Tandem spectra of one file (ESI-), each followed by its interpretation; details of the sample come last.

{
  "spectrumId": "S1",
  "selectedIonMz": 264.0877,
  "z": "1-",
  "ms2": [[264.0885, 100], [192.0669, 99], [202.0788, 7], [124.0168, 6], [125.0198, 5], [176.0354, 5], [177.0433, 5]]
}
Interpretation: Ion C13H14NO5-, likely [M-H]- of C13H15NO5; structure open.
Candidates for C13H15NO5 [M-H]-, with the chance of each: COc1cc(C=CC(=O)NCCC(=O)O)ccc1O (in silico), p=0.13 | not listed, p=0.87
Peak formulas, by exact mass: 264.0885 C13H14NO5- (precursor) | 192.0669 C10H10NO3- loss of C3H4O2 | 176.0354 C9H6NO3- loss of C4H8O2

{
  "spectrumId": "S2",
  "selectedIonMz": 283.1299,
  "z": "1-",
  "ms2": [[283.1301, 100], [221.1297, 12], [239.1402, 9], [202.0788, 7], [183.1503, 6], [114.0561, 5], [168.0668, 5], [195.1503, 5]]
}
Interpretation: Ion C13H19N2O5-, likely [M-H]- of C13H20N2O5; structure open. Likely class: Carboxylic acids and derivatives.
Peak formulas, by exact mass: 283.1301 C13H19N2O5- (precursor) | 239.1402 C12H19N2O3- loss of CO2 | 221.1297 C12H17N2O2- loss of CH2O3 | 195.1503 C11H19N2O- loss of C2O4 | 183.1503 C10H19N2O- loss of C3O4 | 168.0668 C8H10NO3- | 114.0561 C5H8NO2-

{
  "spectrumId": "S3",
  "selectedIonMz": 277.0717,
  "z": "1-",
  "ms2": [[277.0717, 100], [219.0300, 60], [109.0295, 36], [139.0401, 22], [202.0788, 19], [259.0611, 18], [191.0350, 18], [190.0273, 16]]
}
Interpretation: Ion C14H13O6-, likely [M-H]- of C14H14O6; structure open.
Candidates for C14H14O6 [M-H]-, with the chance of each: Citreoisocoumarin, CC(=O)CC(O)Cc1cc2cc(O)cc(O)c2c(=O)o1, p=0.22 | 1-[2,4-dihydroxy-5-(3-oxobutanoyl)phenyl]butane-1,3-dione, CC(=O)CC(=O)c1cc(C(=O)CC(C)=O)c(O)cc1O, p=0.09 | not listed, p=0.69
Peak formulas, by exact mass: 277.0717 C14H13O6- (precursor) | 259.0611 C14H11O5- loss of H2O | 219.0300 C11H7O5- loss of C3H6O | 191.0350 C10H7O4- loss of C4H6O2 | 190.0273 C10H6O4-• | 139.0401 C7H7O3- | 109.0295 C6H5O2-

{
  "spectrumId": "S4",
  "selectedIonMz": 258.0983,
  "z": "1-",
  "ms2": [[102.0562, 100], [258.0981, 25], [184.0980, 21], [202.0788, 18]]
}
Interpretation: Ion C11H16NO6-, likely [M-H]- of C11H17NO6; structure open.
Candidates for C11H17NO6 [M-H]-, with the chance of each: 2-[[2-(oxolan-2-yl)acetyl]amino]pentanedioic acid, O=C(O)CCC(NC(=O)CC1CCCO1)C(=O)O, p=0.13 | CC(=CC(=O)NC(CCC(=O)O)C(=O)O)CCO (in silico), p=0.09 | 2-[(2-methyloxolane-2-carbonyl)amino]pentanedioic acid, CC1(C(=O)NC(CCC(=O)O)C(=O)O)CCCO1, p=0.04 | CC(=O)CCCC(=O)NC(CCC(=O)O)C(=O)O (in silico), p=0.03 | not listed, p=0.71
Peak formulas, by exact mass: 258.0981 C11H16NO6- (precursor) | 184.0980 C9H14NO3- loss of C2H2O3 | 102.0562 C4H8NO2-

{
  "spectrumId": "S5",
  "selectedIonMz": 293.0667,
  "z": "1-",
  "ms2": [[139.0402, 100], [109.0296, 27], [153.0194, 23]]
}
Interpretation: The ion is C14H13O7-.
Peak formulas, by exact mass: 153.0194 C7H5O4- | 139.0402 C7H7O3- | 109.0296 C6H5O2-

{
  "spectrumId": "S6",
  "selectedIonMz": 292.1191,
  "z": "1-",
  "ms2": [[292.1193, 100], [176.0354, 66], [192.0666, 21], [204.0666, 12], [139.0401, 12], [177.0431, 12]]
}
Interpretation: Ion C15H18NO5-, likely [M-H]- of C15H19NO5; structure open.
Peak formulas, by exact mass: 292.1193 C15H18NO5- (precursor) | 204.0666 C11H10NO3- loss of C4H8O2 | 192.0666 C10H10NO3- | 177.0431 C9H7NO3-• | 176.0354 C9H6NO3- | 139.0401 C7H7O3-

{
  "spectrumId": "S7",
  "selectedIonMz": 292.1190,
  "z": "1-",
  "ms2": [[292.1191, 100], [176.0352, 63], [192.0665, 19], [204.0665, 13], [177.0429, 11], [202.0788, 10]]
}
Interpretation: Ion C15H18NO5-, likely [M-H]- of C15H19NO5; structure open.
Peak formulas, by exact mass: 292.1191 C15H18NO5- (precursor) | 204.0665 C11H10NO3- loss of C4H8O2 | 192.0665 C10H10NO3- | 177.0429 C9H7NO3-• | 176.0352 C9H6NO3-

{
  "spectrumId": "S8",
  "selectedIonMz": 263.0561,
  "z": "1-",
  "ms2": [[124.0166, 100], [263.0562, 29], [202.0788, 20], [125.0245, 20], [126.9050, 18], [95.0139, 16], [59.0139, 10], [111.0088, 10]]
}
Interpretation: The ion is C13H11O6-.
Peak formulas, by exact mass: 263.0562 C13H11O6- (precursor) | 125.0245 C6H5O3- | 124.0166 C6H4O3-• | 111.0088 C5H3O3- | 95.0139 C5H3O2- | 59.0139 C2H3O2-

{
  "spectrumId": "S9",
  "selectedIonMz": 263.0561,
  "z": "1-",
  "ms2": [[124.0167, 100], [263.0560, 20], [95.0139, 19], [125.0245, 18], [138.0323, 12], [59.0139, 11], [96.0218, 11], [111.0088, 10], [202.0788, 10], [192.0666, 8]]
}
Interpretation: The ion is C13H11O6-.
Peak formulas, by exact mass: 263.0560 C13H11O6- (precursor) | 138.0323 C7H6O3-• | 125.0245 C6H5O3- | 124.0167 C6H4O3-• | 111.0088 C5H3O3- | 96.0218 C5H4O2-• | 95.0139 C5H3O2- | 59.0139 C2H3O2-

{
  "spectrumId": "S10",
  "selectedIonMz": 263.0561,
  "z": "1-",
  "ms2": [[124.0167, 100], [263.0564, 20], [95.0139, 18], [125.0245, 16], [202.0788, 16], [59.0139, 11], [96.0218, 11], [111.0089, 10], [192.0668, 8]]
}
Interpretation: The ion is C13H11O6-.
Peak formulas, by exact mass: 263.0564 C13H11O6- (precursor) | 125.0245 C6H5O3- | 124.0167 C6H4O3-• | 111.0089 C5H3O3- | 96.0218 C5H4O2-• | 95.0139 C5H3O2- | 59.0139 C2H3O2-

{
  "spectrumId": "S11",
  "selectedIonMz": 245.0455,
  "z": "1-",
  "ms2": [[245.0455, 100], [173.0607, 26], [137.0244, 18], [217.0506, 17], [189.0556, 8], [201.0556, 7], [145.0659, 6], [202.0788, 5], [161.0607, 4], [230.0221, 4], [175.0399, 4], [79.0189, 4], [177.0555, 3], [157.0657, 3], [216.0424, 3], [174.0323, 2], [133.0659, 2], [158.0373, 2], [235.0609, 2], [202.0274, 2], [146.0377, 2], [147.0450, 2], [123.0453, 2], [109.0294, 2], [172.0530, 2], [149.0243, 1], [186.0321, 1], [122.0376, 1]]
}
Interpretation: The ion is C13H9O5-.
Peak formulas, by exact mass: 245.0455 C13H9O5- (precursor) | 217.0506 C12H9O4- loss of CO | 216.0424 C12H8O4-• | 201.0556 C12H9O3- loss of CO2 | 189.0556 C11H9O3- loss of C2O2 | 175.0399 C10H7O3- loss of C3H2O2 | 173.0607 C11H9O2- loss of C2O3 | 161.0607 C10H9O2- loss of C3O3 | 157.0657 C11H9O- loss of C2O4 | 149.0243 C8H5O3- loss of C5H4O2 | 147.0450 C9H7O2- loss of C4H2O3 | 145.0659 C10H9O- loss of C3O4 | 137.0244 C7H5O3- | 109.0294 C6H5O2- | 79.0189 C5H3O-

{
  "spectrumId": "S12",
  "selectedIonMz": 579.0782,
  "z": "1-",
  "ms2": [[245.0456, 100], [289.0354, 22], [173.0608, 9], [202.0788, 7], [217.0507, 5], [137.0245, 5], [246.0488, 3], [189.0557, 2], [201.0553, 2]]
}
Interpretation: The ion is C28H19O14-.
Peak formulas, by exact mass: 289.0354 C14H9O7- | 245.0456 C13H9O5- | 217.0507 C12H9O4- | 173.0608 C11H9O2- | 137.0245 C7H5O3-

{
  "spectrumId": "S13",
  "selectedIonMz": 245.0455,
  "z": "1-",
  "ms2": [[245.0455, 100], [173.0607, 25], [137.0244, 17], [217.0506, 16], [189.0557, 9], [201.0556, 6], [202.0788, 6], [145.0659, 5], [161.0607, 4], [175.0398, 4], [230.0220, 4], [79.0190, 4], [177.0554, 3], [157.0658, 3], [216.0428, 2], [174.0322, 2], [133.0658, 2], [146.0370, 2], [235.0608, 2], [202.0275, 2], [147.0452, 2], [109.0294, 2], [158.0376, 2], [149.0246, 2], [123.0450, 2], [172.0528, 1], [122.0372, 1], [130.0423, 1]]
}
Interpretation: The ion is C13H9O5-.
Peak formulas, by exact mass: 245.0455 C13H9O5- (precursor) | 217.0506 C12H9O4- loss of CO | 201.0556 C12H9O3- loss of CO2 | 189.0557 C11H9O3- loss of C2O2 | 175.0398 C10H7O3- loss of C3H2O2 | 173.0607 C11H9O2- loss of C2O3 | 161.0607 C10H9O2- loss of C3O3 | 157.0658 C11H9O- loss of C2O4 | 149.0246 C8H5O3- loss of C5H4O2 | 147.0452 C9H7O2- loss of C4H2O3 | 145.0659 C10H9O- loss of C3O4 | 137.0244 C7H5O3- | 109.0294 C6H5O2- | 79.0190 C5H3O-

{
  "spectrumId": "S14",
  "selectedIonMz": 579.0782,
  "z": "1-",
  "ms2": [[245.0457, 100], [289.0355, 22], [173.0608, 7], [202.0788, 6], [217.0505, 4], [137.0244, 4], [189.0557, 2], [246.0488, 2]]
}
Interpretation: The ion is C28H19O14-.
Peak formulas, by exact mass: 289.0355 C14H9O7- | 245.0457 C13H9O5- | 217.0505 C12H9O4- | 173.0608 C11H9O2- | 137.0244 C7H5O3-

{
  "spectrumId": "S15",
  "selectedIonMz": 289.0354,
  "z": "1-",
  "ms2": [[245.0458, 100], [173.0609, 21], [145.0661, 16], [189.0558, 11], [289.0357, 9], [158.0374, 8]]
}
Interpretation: The ion is C14H9O7-.
Peak formulas, by exact mass: 289.0357 C14H9O7- (precursor) | 245.0458 C13H9O5- loss of CO2 | 189.0558 C11H9O3- loss of C3O4 | 173.0609 C11H9O2-

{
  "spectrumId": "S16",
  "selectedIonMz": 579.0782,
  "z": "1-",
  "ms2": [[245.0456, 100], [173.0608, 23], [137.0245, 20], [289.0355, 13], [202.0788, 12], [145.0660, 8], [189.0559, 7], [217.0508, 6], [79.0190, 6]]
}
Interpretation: The ion is C28H19O14-.
Candidates for C14H10O7 [2M-H]-, with the chance of each: Citromycetin, Cc1cc(=O)c2c(o1)-c1c(cc(O)c(O)c1C(=O)O)OC2, p=0.17 | not listed, p=0.83
Peak formulas, by exact mass: 289.0355 C14H9O7- | 245.0456 C13H9O5- | 217.0508 C12H9O4- | 189.0559 C11H9O3- | 173.0608 C11H9O2- | 145.0660 C10H9O- | 137.0245 C7H5O3- | 79.0190 C5H3O-

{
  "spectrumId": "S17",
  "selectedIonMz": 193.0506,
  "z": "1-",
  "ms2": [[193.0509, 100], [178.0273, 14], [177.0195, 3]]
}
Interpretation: Ion C10H9O4-, likely [M-H]- of C10H10O4; structure open.
Peak formulas, by exact mass: 193.0509 C10H9O4- (precursor) | 178.0273 C9H6O4-• | 177.0195 C9H5O4- loss of CH4

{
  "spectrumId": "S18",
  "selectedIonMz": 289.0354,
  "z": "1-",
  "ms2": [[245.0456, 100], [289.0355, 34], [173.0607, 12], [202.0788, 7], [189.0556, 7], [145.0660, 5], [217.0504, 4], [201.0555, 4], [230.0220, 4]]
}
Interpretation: The ion is C14H9O7-.
Peak formulas, by exact mass: 289.0355 C14H9O7- (precursor) | 245.0456 C13H9O5- loss of CO2 | 217.0504 C12H9O4- loss of C2O3 | 201.0555 C12H9O3- loss of C2O4 | 189.0556 C11H9O3- loss of C3O4 | 173.0607 C11H9O2-

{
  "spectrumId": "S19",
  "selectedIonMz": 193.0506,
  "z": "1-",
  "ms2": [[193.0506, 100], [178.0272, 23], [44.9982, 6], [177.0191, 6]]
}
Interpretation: Ion C10H9O4-, likely [M-H]- of C10H10O4; structure open.
Peak formulas, by exact mass: 193.0506 C10H9O4- (precursor) | 178.0272 C9H6O4-• | 177.0191 C9H5O4- loss of CH4 | 44.9982 CHO2-

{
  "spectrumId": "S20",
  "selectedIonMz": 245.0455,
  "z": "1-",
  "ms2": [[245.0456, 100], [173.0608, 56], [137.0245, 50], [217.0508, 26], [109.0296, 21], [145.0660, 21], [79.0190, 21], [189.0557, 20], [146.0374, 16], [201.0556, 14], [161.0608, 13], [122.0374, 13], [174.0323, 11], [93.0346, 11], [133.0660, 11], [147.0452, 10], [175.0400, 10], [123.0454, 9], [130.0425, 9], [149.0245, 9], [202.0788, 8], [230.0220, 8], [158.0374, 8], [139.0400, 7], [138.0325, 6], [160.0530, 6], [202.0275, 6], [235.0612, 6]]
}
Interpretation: The ion is C13H9O5-.
Peak formulas, by exact mass: 245.0456 C13H9O5- (precursor) | 217.0508 C12H9O4- loss of CO | 202.0275 C11H6O4-• | 201.0556 C12H9O3- loss of CO2 | 189.0557 C11H9O3- loss of C2O2 | 175.0400 C10H7O3- loss of C3H2O2 | 174.0323 C10H6O3-• | 173.0608 C11H9O2- loss of C2O3 | 161.0608 C10H9O2- loss of C3O3 | 160.0530 C10H8O2-• | 158.0374 C10H6O2-• | 149.0245 C8H5O3- loss of C5H4O2 | 147.0452 C9H7O2- loss of C4H2O3 | 146.0374 C9H6O2-• | 145.0660 C10H9O- loss of C3O4 | 138.0325 C7H6O3-• | 137.0245 C7H5O3- | 130.0425 C9H6O-• | 122.0374 C7H6O2-• | 109.0296 C6H5O2- | 93.0346 C6H5O- | 79.0190 C5H3O-

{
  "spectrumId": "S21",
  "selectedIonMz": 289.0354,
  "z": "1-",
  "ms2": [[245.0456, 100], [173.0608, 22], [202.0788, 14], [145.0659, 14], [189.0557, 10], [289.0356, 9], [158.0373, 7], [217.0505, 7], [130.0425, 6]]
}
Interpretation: The ion is C14H9O7-.
Peak formulas, by exact mass: 289.0356 C14H9O7- (precursor) | 245.0456 C13H9O5- loss of CO2 | 217.0505 C12H9O4- loss of C2O3 | 189.0557 C11H9O3- loss of C3O4 | 173.0608 C11H9O2-

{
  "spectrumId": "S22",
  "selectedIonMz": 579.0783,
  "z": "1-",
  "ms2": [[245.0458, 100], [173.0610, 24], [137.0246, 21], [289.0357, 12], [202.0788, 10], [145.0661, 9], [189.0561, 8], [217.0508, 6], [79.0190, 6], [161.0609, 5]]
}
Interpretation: The ion is C28H19O14-.
Candidates for C14H10O7 [2M-H]-, with the chance of each: Citromycetin, Cc1cc(=O)c2c(o1)-c1c(cc(O)c(O)c1C(=O)O)OC2, p=0.17 | not listed, p=0.83
Peak formulas, by exact mass: 289.0357 C14H9O7- | 245.0458 C13H9O5- | 217.0508 C12H9O4- | 189.0561 C11H9O3- | 173.0610 C11H9O2- | 161.0609 C10H9O2- | 145.0661 C10H9O- | 137.0246 C7H5O3- | 79.0190 C5H3O-
